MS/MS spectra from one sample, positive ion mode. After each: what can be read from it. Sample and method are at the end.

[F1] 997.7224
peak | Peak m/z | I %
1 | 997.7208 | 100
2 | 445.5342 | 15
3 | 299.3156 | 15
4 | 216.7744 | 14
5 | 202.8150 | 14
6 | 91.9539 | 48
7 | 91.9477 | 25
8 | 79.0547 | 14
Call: No annotation. Retention 1119 s. CE 27.5.

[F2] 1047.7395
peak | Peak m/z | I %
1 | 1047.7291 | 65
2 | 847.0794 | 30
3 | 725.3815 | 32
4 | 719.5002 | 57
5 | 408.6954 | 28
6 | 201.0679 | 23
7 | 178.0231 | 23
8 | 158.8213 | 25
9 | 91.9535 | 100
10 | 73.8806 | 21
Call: Not annotated. Retention 1121 s. CE 27.5.

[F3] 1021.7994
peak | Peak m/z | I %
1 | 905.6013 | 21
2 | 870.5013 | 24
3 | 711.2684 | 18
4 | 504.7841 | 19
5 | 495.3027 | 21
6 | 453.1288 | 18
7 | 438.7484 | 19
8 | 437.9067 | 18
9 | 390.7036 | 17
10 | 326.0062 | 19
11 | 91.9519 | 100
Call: No annotation. Retention 1137 s. CE 27.5.

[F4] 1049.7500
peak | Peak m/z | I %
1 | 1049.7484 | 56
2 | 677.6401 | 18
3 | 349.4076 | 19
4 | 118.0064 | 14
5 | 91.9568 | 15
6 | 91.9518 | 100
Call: Not annotated. Retention 1148 s. CE 27.5.

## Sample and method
Organism or sample type: Mus musculus
Acquired on: Thermo Q Exactive Orbitrap
Medium: control diet
Treatment: dimethyl fumarate
Material: blood plasma
Sample: sample source: Plasma; diet: ctrl; chromatography: Reversed phase; Thermo Acclaim C30 (150 x 2.1mm,3um)
Title: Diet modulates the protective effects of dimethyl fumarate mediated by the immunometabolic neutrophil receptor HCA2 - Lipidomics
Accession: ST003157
